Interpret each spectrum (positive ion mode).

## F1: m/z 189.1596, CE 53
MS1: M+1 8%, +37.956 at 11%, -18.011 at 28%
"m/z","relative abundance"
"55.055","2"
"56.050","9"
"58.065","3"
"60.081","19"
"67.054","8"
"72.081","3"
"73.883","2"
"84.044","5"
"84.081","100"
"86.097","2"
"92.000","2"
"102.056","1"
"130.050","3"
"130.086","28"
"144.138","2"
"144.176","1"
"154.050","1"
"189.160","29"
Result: Peaks explained: 130.086 C6H12NO2+, 84.081 C5H10N+, 60.081 C3H10N+. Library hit: Nepsilon,nepsilon,nepsilon-trimethyllysine; C9H20N2O2; [M+H]+; C[N+](C)(C)CCCCC(N)C(=O)[O-]. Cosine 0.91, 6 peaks. Retention time: 17.3 min.

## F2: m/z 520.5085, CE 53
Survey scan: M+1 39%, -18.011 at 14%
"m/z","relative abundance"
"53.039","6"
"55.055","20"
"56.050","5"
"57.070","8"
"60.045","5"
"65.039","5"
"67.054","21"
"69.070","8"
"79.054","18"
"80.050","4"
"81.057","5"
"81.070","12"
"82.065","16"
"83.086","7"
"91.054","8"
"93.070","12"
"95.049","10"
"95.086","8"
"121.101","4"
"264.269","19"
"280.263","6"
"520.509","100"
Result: Peaks explained: 67.054 C5H7+, 55.055 C4H7+. Lipid: Cer 18:1;O2/16:0 (C34H67NO3, [M+H-H2O]+). Retention time: 17.3 min.

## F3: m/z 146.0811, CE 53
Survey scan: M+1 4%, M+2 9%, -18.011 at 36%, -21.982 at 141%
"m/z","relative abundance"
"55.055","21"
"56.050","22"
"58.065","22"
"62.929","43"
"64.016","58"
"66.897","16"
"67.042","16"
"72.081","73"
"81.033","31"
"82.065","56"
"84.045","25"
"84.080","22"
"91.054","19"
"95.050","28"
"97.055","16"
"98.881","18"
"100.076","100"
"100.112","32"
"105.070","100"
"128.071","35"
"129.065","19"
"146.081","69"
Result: Fragment formulas: 128.071 C6H10NO2+, 100.076 C5H10NO+, 84.045 C4H6NO+, 82.065 C5H8N+, 81.033 C5H5O+, 72.081 C4H10N+. Ion formula C6H12NO3+; adduct and structure open. Retention time: 17.3 min.

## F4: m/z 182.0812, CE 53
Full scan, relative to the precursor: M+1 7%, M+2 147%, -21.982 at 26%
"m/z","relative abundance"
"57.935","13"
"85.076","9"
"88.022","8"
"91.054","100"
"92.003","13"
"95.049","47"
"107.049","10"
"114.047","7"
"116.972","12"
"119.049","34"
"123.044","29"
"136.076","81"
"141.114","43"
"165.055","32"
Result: Losses: CH2O2 (formic acid (or H2O + CO)) to 136.076. Diagnostic: 136.076 tyrosine immonium, 91.054 benzyl/tropylium. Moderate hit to Tyrosine, NC(Cc1ccc(O)cc1)C(=O)O; C9H11NO3 as [M+H]+. The formula is firmer than the structure. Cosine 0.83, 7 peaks. Retention time: 17.5 min.

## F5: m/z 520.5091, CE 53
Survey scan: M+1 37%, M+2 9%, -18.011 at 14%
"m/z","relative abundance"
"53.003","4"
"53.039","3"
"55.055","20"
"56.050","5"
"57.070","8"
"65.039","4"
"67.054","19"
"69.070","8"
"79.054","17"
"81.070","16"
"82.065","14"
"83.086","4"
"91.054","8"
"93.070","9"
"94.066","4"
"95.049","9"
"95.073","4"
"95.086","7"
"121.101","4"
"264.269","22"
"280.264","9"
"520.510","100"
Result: Main product ions: 264.269 C18H34N+, 79.054 C6H7+, 67.054 C5H7+, 55.055 C4H7+. Head-group and chain ions give ceramide: Cer 18:1;O2/16:0, C34H67NO3, [M+H-H2O]+. Retention time: 17.7 min.

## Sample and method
Species: Mus musculus
Mass spectrometer: Thermo Q Exactive Orbitrap
Material: duodenum intestinal content
Time: 4 h after injection
Treatment: vehicle (saline)
This injection: treatment group: Vehicle; sample source: Intestinal content
Title: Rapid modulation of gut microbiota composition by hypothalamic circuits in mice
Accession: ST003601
